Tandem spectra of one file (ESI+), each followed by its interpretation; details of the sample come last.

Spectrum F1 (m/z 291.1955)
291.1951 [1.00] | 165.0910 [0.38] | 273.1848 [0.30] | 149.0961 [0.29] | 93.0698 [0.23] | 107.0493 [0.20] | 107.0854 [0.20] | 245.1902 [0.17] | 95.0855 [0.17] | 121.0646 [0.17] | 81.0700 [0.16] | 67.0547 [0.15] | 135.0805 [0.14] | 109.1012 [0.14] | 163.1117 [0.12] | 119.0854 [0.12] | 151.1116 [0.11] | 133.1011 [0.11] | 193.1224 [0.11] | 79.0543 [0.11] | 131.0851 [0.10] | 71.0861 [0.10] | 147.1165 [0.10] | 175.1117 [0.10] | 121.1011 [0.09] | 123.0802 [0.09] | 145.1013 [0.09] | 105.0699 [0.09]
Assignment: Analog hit: FA 18:4;O | [M+H-H2O]+ | delta +15.9949 | +O. That gives C18H27O3+. The scaffold is a hypothesis. Retention 4.8 min.

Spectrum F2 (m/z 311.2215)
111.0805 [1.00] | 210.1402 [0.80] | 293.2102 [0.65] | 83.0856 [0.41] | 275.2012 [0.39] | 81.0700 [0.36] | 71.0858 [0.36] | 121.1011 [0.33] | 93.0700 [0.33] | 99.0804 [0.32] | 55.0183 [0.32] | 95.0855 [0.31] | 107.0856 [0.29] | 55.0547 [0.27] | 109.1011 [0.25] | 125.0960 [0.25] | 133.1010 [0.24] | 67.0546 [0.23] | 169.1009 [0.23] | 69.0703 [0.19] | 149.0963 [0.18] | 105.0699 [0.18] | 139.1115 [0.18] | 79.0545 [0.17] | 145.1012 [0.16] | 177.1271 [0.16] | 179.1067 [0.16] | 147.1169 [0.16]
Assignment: Ion formula C18H31O4+; adduct and structure open. Retention 4.8 min.

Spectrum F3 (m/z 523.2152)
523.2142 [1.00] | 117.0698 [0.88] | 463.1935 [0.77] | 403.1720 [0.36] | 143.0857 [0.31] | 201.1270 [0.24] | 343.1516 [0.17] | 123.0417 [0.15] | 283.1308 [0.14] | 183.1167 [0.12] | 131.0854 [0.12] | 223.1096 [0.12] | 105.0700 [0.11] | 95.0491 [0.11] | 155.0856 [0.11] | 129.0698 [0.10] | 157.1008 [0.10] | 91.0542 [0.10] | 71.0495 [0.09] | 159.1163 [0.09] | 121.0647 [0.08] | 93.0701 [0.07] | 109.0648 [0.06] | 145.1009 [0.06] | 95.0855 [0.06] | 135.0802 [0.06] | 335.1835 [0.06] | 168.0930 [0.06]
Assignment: Ion C24H36NaO11+, likely [M+Na]+ of C24H36O11; structure open. Retention 4.8 min.

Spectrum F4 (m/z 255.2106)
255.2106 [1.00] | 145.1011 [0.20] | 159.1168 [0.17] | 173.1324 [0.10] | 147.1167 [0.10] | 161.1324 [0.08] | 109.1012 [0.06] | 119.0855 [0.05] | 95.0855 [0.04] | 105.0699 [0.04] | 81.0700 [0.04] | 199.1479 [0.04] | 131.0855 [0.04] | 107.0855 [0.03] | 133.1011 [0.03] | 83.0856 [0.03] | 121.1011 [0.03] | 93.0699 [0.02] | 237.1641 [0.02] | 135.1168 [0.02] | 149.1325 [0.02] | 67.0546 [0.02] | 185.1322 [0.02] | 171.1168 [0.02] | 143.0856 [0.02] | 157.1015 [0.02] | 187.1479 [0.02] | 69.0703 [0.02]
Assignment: Ion formula C19H27+; adduct and structure open. Likely class: Steroids and steroid derivatives. Retention 4.9 min.

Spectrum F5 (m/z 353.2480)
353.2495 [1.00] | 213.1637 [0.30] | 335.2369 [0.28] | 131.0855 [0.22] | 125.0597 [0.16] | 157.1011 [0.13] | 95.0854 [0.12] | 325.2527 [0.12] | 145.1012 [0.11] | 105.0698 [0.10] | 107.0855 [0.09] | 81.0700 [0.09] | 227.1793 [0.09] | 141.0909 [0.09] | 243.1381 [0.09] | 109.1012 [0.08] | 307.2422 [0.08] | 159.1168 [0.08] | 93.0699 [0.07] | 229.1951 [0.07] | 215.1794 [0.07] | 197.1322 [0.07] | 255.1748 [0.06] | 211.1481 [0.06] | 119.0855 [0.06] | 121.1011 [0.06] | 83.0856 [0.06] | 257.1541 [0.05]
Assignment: Not annotated. Retention 4.9 min.

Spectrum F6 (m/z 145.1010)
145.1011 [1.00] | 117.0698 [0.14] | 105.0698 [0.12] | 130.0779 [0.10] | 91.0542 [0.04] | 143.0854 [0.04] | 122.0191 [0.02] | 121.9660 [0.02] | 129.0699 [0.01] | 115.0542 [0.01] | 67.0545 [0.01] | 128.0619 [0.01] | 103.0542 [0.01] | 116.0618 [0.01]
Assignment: Ion formula C11H13+; adduct and structure open. Retention 4.9 min.

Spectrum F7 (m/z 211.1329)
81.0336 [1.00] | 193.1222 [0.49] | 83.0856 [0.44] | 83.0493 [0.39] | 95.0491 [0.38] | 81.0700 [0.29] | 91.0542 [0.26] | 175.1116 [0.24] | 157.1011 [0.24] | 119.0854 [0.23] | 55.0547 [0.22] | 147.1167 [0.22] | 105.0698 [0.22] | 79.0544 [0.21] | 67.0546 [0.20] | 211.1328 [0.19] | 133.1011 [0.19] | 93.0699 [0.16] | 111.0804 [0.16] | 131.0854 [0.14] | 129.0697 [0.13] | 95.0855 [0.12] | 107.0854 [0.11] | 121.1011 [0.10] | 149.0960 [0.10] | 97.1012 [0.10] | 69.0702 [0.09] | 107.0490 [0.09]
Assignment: Ion formula C12H19O3+; adduct and structure open. Retention 4.7 min.

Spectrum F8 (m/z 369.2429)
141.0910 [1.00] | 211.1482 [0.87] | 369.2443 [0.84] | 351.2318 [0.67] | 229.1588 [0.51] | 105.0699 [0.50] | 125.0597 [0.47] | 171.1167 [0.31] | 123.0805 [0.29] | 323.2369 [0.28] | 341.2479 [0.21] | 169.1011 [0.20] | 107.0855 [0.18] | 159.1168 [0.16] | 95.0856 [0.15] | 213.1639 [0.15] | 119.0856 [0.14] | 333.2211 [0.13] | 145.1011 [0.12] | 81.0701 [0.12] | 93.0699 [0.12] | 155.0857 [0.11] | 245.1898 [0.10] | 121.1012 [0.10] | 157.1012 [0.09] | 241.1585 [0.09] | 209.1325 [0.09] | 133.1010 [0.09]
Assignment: Ion formula probably C24H33O3+. Retention 4.7 min.

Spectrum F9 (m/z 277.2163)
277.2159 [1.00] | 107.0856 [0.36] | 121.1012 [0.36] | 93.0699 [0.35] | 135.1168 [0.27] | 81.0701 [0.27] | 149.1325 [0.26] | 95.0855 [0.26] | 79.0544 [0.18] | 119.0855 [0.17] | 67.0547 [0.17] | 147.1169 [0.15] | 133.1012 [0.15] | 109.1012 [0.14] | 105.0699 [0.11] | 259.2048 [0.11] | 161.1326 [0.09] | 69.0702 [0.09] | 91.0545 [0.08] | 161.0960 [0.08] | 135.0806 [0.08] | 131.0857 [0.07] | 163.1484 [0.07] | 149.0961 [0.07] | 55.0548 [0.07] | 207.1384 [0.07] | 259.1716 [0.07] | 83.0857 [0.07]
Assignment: Ion formula C18H29O2+; adduct and structure open. Retention 4.7 min.

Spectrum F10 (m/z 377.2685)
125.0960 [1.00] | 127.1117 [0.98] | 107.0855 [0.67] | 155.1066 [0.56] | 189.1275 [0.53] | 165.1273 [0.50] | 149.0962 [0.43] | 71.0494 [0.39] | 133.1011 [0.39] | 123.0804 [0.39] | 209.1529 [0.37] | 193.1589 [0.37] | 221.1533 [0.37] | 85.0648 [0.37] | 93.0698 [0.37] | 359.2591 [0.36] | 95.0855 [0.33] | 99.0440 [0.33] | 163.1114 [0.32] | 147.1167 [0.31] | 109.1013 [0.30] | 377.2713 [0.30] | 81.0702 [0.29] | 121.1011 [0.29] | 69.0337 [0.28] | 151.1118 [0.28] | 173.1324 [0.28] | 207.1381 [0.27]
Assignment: Ion formula C23H37O4+; adduct and structure open. This ion alone may not settle the call. Retention 4.7 min.

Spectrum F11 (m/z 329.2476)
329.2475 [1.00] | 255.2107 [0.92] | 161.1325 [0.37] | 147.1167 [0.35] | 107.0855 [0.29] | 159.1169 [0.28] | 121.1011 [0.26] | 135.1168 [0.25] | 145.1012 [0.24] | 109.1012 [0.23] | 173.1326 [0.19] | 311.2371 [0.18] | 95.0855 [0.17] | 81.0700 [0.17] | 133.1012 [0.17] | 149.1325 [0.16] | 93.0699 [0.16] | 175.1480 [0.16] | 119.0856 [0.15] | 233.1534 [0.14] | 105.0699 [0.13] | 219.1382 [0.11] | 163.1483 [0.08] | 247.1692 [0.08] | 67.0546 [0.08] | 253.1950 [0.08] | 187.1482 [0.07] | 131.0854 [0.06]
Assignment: Ion formula C22H33O2+; adduct and structure open. Likely class: Steroids and steroid derivatives. Retention 4.7 min.

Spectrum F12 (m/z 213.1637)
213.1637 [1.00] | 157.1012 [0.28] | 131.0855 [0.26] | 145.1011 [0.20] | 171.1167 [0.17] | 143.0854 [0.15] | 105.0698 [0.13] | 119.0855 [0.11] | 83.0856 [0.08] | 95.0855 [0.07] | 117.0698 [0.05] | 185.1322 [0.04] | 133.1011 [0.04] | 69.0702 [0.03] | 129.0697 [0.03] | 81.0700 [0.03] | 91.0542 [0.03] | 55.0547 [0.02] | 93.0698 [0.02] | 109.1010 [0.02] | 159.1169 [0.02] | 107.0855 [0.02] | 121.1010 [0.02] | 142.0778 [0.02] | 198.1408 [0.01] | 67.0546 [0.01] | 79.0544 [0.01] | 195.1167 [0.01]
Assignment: Ion formula C16H21+; adduct and structure open. Retention 4.9 min.

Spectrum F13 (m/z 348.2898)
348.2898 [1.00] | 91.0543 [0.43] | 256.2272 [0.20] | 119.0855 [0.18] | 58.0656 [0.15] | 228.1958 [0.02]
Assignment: Ion formula C22H38NO2+; adduct and structure open. Retention 4.8 min.

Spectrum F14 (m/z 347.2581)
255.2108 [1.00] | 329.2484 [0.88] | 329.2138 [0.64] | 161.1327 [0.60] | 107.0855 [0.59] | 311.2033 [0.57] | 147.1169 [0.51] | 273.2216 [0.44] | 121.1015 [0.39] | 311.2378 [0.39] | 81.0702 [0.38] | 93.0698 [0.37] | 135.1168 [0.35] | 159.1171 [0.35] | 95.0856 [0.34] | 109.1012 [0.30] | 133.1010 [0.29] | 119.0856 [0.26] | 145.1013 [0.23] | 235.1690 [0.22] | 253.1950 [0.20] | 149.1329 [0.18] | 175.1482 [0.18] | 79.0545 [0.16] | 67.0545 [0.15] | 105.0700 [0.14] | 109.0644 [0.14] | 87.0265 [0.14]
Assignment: Ion formula C22H35O3+; adduct and structure open. Likely class: Steroids and steroid derivatives. Retention 4.7 min.
Structure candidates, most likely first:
CC1C(=O)OC2CC3C4CCC5CC(O)CCC5(C)C4CCC3(C)C21 as [M+H]+, p=13%
Dinordeoxycholic acid, CC(C(=O)O)C1CCC2C3CCC4CC(O)CCC4(C)C3CC(O)C12C as [M+H-H2O]+, p=6%
Bis-nor-chenodeoxycholic-acid, CC(C(=O)O)C1CCC2C3C(O)CC4CC(O)CCC4(C)C3CCC12C as [M+H-H2O]+, p=4%
something else, p=77%

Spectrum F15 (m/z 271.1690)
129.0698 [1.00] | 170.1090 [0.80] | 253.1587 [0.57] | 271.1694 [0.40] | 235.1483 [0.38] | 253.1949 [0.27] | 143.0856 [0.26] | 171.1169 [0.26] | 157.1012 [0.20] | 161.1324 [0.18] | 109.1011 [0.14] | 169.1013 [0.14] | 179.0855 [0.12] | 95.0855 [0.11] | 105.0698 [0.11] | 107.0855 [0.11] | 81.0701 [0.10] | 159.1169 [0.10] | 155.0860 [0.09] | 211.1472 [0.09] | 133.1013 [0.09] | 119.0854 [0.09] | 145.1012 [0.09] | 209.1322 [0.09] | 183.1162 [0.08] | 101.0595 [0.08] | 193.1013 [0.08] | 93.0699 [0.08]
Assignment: Ion formula C18H23O2+; adduct and structure open. Retention 4.8 min.

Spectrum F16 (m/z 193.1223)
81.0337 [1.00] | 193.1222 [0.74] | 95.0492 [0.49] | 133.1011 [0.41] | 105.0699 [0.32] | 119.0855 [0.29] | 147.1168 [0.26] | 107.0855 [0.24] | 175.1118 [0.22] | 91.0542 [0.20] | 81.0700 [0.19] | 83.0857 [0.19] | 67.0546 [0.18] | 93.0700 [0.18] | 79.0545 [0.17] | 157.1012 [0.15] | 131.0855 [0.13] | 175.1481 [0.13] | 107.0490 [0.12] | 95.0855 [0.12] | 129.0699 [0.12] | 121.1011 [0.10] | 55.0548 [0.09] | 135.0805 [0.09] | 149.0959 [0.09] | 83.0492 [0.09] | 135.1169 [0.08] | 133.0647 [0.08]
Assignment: Ion formula C12H17O2+; adduct and structure open. Retention 4.8 min.

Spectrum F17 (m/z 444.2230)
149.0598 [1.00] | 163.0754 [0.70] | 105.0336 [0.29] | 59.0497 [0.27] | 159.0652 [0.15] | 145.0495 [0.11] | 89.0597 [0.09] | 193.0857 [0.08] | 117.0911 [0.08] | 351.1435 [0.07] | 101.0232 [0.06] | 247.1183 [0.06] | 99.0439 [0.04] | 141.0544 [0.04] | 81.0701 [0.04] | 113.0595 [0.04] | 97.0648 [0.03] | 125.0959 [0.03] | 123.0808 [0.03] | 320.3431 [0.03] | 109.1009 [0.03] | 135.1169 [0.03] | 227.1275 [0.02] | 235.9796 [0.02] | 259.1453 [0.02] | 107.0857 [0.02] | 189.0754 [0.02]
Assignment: Ion C21H34NO9+, likely [M+NH4]+ of C21H30O9; structure open. Likely class: Benzene and substituted derivatives. Retention 4.8 min.

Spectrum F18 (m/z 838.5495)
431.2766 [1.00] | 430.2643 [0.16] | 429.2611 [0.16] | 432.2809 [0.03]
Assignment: No confident match or formula. Retention 4.9 min.

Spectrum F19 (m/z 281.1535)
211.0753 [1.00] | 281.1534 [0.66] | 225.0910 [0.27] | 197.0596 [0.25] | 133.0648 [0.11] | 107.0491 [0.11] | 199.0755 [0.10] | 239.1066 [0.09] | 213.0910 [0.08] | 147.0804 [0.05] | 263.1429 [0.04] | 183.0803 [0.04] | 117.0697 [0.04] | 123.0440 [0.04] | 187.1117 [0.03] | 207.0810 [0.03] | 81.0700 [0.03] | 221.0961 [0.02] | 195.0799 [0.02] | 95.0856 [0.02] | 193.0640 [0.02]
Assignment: Ion formula C19H21O2+; adduct and structure open. Retention 4.8 min.

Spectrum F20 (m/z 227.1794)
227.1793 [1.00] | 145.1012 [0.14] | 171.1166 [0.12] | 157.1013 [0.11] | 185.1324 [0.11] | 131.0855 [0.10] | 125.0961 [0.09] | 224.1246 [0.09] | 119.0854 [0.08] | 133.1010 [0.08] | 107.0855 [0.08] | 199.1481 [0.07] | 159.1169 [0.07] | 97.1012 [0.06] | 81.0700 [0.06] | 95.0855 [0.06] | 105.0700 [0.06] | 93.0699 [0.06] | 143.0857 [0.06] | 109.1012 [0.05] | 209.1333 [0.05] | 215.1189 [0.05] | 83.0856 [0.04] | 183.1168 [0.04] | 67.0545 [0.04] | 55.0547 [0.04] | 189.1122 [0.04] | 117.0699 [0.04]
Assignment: Ion formula C17H23+; adduct and structure open. Retention 4.9 min.

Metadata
Source given for the study: environmental samples
Mass spectrometer: Q Exactive
Method: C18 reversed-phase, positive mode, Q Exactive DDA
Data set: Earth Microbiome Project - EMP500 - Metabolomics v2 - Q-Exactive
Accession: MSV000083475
